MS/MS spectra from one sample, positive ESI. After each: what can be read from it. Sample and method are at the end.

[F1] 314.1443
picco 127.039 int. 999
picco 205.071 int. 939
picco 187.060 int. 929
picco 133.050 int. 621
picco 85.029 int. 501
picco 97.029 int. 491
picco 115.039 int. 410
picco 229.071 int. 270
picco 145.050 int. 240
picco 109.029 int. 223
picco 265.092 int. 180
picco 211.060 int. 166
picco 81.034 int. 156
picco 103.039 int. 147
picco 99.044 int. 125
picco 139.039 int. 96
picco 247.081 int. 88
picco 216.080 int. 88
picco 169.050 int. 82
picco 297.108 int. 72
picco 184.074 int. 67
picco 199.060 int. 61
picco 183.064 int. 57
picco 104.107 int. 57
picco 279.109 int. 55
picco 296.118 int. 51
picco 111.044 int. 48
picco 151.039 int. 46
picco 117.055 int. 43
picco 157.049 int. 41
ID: Ion C11H24NO9+, likely [M+NH4]+ of C11H20O9; structure open. (p = 0.99). RT 57 s.

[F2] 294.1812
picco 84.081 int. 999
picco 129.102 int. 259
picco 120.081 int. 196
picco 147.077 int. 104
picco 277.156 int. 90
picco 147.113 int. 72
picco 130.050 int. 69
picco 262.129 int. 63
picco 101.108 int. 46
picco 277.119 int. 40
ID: Assigned ions: 277.156 C15H21N2O3+, 129.102 C6H13N2O+, 120.081 C8H10N+, 84.081 C5H10N+. Level 3: related to the [M+H]+ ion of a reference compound, NCCCCC(NC(=O)Cc1ccccc1)C(=O)O, with +CH3N (+29.0265 Da). 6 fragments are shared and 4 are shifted. That gives C15H23N3O3 ([M+H]+). The link is tentative. RT 81 s.

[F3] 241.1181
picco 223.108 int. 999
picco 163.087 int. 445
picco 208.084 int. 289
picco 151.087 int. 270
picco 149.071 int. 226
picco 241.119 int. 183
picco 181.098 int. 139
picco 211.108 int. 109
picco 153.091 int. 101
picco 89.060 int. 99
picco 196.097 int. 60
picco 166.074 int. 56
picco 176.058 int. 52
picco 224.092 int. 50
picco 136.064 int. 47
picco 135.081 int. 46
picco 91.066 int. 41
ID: Main product ions: 223.108 C11H15N2O3+, 211.108 C10H15N2O3+, 181.098 C9H13N2O2+, 163.087 C9H11N2O+, 151.087 C8H11N2O+, 149.071 C8H9N2O+. Ion C11H17N2O4+, likely [M+H]+ of C11H16N2O4; structure open. Likely class: Benzene and substituted derivatives. (p = 0.97). RT 139 s.

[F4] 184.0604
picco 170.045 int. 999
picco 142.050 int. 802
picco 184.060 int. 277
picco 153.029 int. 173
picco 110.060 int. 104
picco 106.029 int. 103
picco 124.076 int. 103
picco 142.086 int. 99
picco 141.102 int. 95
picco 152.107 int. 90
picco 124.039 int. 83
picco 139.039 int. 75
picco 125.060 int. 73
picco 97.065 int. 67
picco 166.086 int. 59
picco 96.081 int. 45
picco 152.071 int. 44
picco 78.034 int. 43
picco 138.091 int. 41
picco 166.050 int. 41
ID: Ion C8H10NO4+, likely [M+H]+ of C8H9NO4; structure open. Likely class: Pyridines and derivatives. (p = 0.97). RT 100 s.
Possible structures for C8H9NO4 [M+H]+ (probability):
  0.16 methyl 5-(dihydroxymethyl)pyridine-2-carboxylate, COC(=O)c1ccc(C(O)O)cn1
  0.84 not listed

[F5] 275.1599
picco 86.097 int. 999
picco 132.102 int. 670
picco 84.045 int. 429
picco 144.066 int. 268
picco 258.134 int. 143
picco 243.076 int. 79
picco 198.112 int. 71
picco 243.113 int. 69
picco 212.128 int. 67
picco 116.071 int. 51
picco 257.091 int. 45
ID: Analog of gamma-Glutamylleucine (CC(C)CC(NC(=O)CCC(N)C(=O)O)C(=O)O); mass difference +14.0157, +CH2. 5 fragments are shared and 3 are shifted. Ion C12H23N2O5+, neutral C12H22N2O5. Suggests one more CH2 (methylated form or homolog). The scaffold is a hypothesis. RT 195 s.

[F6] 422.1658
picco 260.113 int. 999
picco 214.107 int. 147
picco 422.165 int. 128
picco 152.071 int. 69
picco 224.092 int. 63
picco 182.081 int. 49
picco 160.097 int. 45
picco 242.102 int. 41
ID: Main product ions: 260.113 C11H18NO6+, 152.071 C8H10NO2+. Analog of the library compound (OCC(O)C(OC1OC(CO)C(O)C(O)C1O)C(O)C(O)CNc1ccc(O)cc1); mass difference -14.0157, -CH2. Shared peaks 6, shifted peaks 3. Likely C17H27NO11, observed as [M+H]+. The scaffold is a hypothesis. RT 56 s.

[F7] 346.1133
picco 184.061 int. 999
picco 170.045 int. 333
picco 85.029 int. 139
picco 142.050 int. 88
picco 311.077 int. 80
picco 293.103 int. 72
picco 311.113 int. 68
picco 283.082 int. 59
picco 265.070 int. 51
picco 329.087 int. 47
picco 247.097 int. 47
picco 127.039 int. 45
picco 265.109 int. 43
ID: Composition C14H20NO9+; not identified further. (p = 0.98). RT 96 s.

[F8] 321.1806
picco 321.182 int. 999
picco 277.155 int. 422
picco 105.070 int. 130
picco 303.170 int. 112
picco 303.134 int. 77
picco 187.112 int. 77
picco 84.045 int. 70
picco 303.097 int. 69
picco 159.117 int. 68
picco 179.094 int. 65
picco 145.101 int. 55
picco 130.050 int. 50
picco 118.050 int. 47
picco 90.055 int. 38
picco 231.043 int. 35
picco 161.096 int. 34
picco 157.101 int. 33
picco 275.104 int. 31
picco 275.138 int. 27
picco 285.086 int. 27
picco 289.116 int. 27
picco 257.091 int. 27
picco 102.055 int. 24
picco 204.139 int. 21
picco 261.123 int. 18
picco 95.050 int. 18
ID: Fragments: 303.170 C17H23N2O3+, 277.155 C15H21N2O3+, 187.112 C13H15O+, 159.117 C12H15+, 105.070 C8H9+, 84.045 C4H6NO+. Tentative composition C17H25N2O4+. (p = 0.88). RT 125 s.

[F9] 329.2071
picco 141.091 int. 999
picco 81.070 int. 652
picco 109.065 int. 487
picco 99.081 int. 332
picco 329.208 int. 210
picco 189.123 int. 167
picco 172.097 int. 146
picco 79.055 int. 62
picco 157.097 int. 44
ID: Fragments: 141.091 C8H13O2+, 109.065 C7H9O+, 99.081 C6H11O+, 81.070 C6H9+. Level 4: C16H28N2O5 | [M+H]+. RT 221 s.

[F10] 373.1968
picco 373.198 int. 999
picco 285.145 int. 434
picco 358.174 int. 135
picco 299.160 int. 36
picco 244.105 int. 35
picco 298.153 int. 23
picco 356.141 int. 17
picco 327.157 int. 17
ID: Ion C17H29N2O7+, likely [M+H]+ of C17H28N2O7; structure open. Likely class: Carboxylic acids and derivatives. (p = 0.91). RT 166 s.

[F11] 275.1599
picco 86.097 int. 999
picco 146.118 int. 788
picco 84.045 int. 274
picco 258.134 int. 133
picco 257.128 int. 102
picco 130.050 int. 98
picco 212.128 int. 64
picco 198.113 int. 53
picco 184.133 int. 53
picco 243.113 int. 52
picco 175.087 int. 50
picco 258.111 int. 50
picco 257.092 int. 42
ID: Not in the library, but it fragments like gamma-Glutamylleucine (CC(C)CC(NC(=O)CCC(N)C(=O)O)C(=O)O) offset by +14.0157 = +CH2. (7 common, 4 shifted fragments) That gives C12H22N2O5 ([M+H]+). Suggests one more CH2 (methylated form or homolog). The link is tentative. RT 222 s.

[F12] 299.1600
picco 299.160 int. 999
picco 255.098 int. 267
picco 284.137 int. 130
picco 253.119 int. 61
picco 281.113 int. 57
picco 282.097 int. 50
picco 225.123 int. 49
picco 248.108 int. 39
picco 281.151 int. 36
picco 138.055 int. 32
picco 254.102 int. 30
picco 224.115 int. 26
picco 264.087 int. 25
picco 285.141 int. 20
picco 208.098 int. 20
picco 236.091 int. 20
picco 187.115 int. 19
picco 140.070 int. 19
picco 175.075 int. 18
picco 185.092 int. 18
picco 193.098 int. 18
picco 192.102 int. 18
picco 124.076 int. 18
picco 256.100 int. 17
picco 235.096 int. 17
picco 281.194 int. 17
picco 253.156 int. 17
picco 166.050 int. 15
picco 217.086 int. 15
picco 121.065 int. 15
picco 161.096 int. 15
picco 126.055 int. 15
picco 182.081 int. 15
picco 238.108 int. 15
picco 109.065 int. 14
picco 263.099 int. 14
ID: Ion C14H23N2O5+, likely [M+H]+ of C14H22N2O5; structure open. (p = 0.92). RT 126 s.

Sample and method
Source given for the study: environmental samples
MS platform: Q Exactive
Study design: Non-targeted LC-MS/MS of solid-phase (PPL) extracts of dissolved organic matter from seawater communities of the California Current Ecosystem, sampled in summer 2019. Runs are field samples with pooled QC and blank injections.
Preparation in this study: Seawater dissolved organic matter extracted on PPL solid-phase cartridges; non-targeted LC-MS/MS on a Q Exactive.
Extract: PPL solid-phase extraction
Setting: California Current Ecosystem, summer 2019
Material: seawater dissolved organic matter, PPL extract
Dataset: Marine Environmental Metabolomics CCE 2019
